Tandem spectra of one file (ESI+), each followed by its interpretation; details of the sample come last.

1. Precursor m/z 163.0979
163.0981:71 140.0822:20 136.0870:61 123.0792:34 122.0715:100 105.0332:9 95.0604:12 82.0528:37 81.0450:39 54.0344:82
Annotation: Composition C8H11N4+; not identified further. Confidence 1.00. RT = 539 s.
Fragment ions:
54.0344 C3H4N+
81.0450 C4H5N2+ (C4H6N2 lost)
95.0604 C5H7N2+ (C3H4N2 lost)
122.0715 C6H8N3+ (C2H3N lost)
123.0792 C6H9N3+•
136.0870 C7H10N3+ (HCN lost)
163.0981 C8H11N4+ (precursor)

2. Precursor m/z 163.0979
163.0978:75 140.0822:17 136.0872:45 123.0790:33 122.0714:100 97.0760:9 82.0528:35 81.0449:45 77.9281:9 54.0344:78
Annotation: Composition C8H11N4+; not identified further. Confidence 1.00. RT = 478 s.
Fragment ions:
54.0344 C3H4N+
81.0449 C4H5N2+ (C4H6N2 lost)
97.0760 C5H9N2+ (C3H2N2 lost)
122.0714 C6H8N3+ (C2H3N lost)
123.0790 C6H9N3+•
136.0872 C7H10N3+ (HCN lost)
163.0978 C8H11N4+ (precursor)

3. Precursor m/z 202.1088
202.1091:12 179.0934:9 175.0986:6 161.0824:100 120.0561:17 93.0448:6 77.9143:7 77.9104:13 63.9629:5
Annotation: Composition C10H12N5+; not identified further. Confidence 1.00. RT = 488 s.
Fragment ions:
93.0448 C5H5N2+
120.0561 C6H6N3+ (C4H6N2 lost)
161.0824 C8H9N4+ (C2H3N lost)
175.0986 C9H11N4+ (HCN lost)
202.1091 C10H12N5+ (precursor)

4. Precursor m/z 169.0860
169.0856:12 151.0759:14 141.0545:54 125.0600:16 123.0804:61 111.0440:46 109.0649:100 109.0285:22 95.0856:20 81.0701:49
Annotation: C9H13O3+; most likely C9H12O3 as [M+H]+. No structure assigned. Confidence 0.78. RT = 656 s.
Fragment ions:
81.0701 C6H9+ (C3H4O3 lost)
95.0856 C7H11+ (C2H2O3 lost)
109.0285 C6H5O2+ (C3H8O lost)
109.0649 C7H9O+ (C2H4O2 lost)
111.0440 C6H7O2+ (C3H6O lost)
123.0804 C8H11O+ (CH2O2 lost)
125.0600 C7H9O2+ (C2H4O lost)
141.0545 C7H9O3+ (C2H4 lost)
151.0759 C9H11O2+ (H2O lost)
169.0856 C9H13O3+ (precursor)
Possible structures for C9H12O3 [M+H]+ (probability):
3-methyl-2-(3-oxobutyl)-2H-furan-5-one, CC(=O)CCC1OC(=O)C=C1C 16%
CC(=O)CCC1=C(C)COC1=O (in silico) 8%
3,5-dimethyl-5-(2-oxopropyl)furan-2-one, CC(=O)CC1(C)C=C(C)C(=O)O1 5%
2-(3-oxobutyl)cyclopentane-1,3-dione, CC(=O)CCC1C(=O)CCC1=O 3%
other 68%

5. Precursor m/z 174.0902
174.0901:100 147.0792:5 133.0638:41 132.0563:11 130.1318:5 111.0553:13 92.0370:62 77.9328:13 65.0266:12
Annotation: Unassigned. RT = 467 s

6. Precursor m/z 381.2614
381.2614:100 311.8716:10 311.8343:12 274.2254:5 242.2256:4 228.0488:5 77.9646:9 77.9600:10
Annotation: No confident match or formula. RT = 395 s

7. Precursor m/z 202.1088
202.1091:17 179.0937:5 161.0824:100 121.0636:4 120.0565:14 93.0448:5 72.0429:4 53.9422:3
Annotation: Composition C10H12N5+; not identified further. Confidence 1.00. RT = 567 s.
Fragment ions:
93.0448 C5H5N2+
120.0565 C6H6N3+ (C4H6N2 lost)
161.0824 C8H9N4+ (C2H3N lost)
202.1091 C10H12N5+ (precursor)

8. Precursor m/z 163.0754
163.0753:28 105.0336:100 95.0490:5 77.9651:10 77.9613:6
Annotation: C10H11O2+; most likely C10H10O2 as [M+H]+. No structure assigned. Confidence 0.96. RT = 397 s.
Fragment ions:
95.0490 C6H7O+ (C4H4O lost)
105.0336 C7H5O+ (C3H6O lost)
163.0753 C10H11O2+ (precursor)
Possible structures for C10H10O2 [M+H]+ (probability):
Benzoylacetone, CC(=O)CC(=O)c1ccccc1 30%
Allyl benzoate, C=CCOC(=O)c1ccccc1 16%
1-(7-methoxycyclohepta-1,3,4,6-tetraen-1-yl)ethanone, COC1=CC=C=CC=C1C(C)=O 9%
other 45%

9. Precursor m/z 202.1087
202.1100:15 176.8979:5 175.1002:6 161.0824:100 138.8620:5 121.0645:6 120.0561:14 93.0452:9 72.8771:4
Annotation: Composition C10H12N5+; not identified further. Confidence 1.00. RT = 534 s.
Fragment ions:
93.0452 C5H5N2+
120.0561 C6H6N3+ (C4H6N2 lost)
161.0824 C8H9N4+ (C2H3N lost)
202.1100 C10H12N5+ (precursor)

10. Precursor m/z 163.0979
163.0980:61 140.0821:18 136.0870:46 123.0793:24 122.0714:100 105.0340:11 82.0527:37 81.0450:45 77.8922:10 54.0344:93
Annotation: Composition C8H11N4+; not identified further. Confidence 1.00. RT = 509 s.
Fragment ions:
54.0344 C3H4N+
81.0450 C4H5N2+ (C4H6N2 lost)
122.0714 C6H8N3+ (C2H3N lost)
123.0793 C6H9N3+•
136.0870 C7H10N3+ (HCN lost)
163.0980 C8H11N4+ (precursor)

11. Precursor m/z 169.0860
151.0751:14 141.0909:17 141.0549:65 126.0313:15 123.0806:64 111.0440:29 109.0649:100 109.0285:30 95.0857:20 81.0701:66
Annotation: C9H13O3+; most likely C9H12O3 as [M+H]+. No structure assigned. Confidence 0.78. RT = 640 s.
Fragment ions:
81.0701 C6H9+ (C3H4O3 lost)
95.0857 C7H11+ (C2H2O3 lost)
109.0285 C6H5O2+ (C3H8O lost)
109.0649 C7H9O+ (C2H4O2 lost)
111.0440 C6H7O2+ (C3H6O lost)
123.0806 C8H11O+ (CH2O2 lost)
126.0313 C6H6O3+•
141.0549 C7H9O3+ (C2H4 lost)
141.0909 C8H13O2+ (CO lost)
151.0751 C9H11O2+ (H2O lost)
Possible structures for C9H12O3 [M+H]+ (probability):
3-methyl-2-(3-oxobutyl)-2H-furan-5-one, CC(=O)CCC1OC(=O)C=C1C 16%
CC(=O)CCC1=C(C)COC1=O (in silico) 8%
3,5-dimethyl-5-(2-oxopropyl)furan-2-one, CC(=O)CC1(C)C=C(C)C(=O)O1 5%
2-(3-oxobutyl)cyclopentane-1,3-dione, CC(=O)CCC1C(=O)CCC1=O 3%
other 68%

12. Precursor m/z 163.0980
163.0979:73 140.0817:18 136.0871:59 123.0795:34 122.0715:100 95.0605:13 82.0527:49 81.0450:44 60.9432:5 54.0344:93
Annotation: Composition C8H11N4+; not identified further. Confidence 1.00. RT = 570 s.
Fragment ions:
54.0344 C3H4N+
81.0450 C4H5N2+ (C4H6N2 lost)
95.0605 C5H7N2+ (C3H4N2 lost)
122.0715 C6H8N3+ (C2H3N lost)
123.0795 C6H9N3+•
136.0871 C7H10N3+ (HCN lost)
163.0979 C8H11N4+ (precursor)

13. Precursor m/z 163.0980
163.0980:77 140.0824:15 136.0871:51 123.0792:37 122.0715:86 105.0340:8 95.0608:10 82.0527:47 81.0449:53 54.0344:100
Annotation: Composition C8H11N4+; not identified further. Confidence 1.00. RT = 554 s.
Fragment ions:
54.0344 C3H4N+
81.0449 C4H5N2+ (C4H6N2 lost)
95.0608 C5H7N2+ (C3H4N2 lost)
122.0715 C6H8N3+ (C2H3N lost)
123.0792 C6H9N3+•
136.0871 C7H10N3+ (HCN lost)
163.0980 C8H11N4+ (precursor)

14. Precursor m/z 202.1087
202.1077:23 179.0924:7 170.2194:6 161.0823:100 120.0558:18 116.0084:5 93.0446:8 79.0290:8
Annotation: Composition C10H12N5+; not identified further. Confidence 1.00. RT = 598 s.
Fragment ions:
79.0290 C4H3N2+
93.0446 C5H5N2+
120.0558 C6H6N3+ (C4H6N2 lost)
161.0823 C8H9N4+ (C2H3N lost)
202.1077 C10H12N5+ (precursor)

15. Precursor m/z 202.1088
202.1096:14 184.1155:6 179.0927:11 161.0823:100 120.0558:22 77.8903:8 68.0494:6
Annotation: Composition C10H12N5+; not identified further. Confidence 0.99. RT = 519 s.
Fragment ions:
68.0494 C4H6N+
120.0558 C6H6N3+ (C4H6N2 lost)
161.0823 C8H9N4+ (C2H3N lost)
202.1096 C10H12N5+ (precursor)

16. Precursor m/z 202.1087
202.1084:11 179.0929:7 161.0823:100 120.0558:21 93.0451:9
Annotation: Composition C10H12N5+; not identified further. Confidence 1.00. RT = 583 s.
Fragment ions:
93.0451 C5H5N2+
120.0558 C6H6N3+ (C4H6N2 lost)
161.0823 C8H9N4+ (C2H3N lost)
202.1084 C10H12N5+ (precursor)

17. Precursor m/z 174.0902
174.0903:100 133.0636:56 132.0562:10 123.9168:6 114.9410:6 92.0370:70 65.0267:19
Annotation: Not annotated. RT = 559 s

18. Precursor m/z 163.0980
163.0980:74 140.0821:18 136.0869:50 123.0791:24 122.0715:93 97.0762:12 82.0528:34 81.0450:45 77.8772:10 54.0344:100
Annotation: Composition C8H11N4+; not identified further. Confidence 1.00. RT = 524 s.
Fragment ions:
54.0344 C3H4N+
81.0450 C4H5N2+ (C4H6N2 lost)
97.0762 C5H9N2+ (C3H2N2 lost)
122.0715 C6H8N3+ (C2H3N lost)
123.0791 C6H9N3+•
136.0869 C7H10N3+ (HCN lost)
163.0980 C8H11N4+ (precursor)

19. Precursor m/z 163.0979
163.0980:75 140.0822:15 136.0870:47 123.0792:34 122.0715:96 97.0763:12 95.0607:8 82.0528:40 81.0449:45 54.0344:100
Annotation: Composition C8H11N4+; not identified further. Confidence 1.00. RT = 600 s.
Fragment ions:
54.0344 C3H4N+
81.0449 C4H5N2+ (C4H6N2 lost)
95.0607 C5H7N2+ (C3H4N2 lost)
97.0763 C5H9N2+ (C3H2N2 lost)
122.0715 C6H8N3+ (C2H3N lost)
123.0792 C6H9N3+•
136.0870 C7H10N3+ (HCN lost)
163.0980 C8H11N4+ (precursor)

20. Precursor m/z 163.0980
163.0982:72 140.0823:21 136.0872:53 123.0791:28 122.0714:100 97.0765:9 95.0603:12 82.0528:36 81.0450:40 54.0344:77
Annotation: Composition C8H11N4+; not identified further. Confidence 1.00. RT = 585 s.
Fragment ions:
54.0344 C3H4N+
81.0450 C4H5N2+ (C4H6N2 lost)
95.0603 C5H7N2+ (C3H4N2 lost)
97.0765 C5H9N2+ (C3H2N2 lost)
122.0714 C6H8N3+ (C2H3N lost)
123.0791 C6H9N3+•
136.0872 C7H10N3+ (HCN lost)
163.0982 C8H11N4+ (precursor)

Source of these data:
Source: Homo sapiens
Instrument: Q Exactive
Study design: Skin swabs from palms, back of hand and forehead were compared between people working in a pharmacy and people in a controlled environment. The study looks at possible drug contamination on skin.
Material: skin swab
Title: Pharm vs Control Skin study
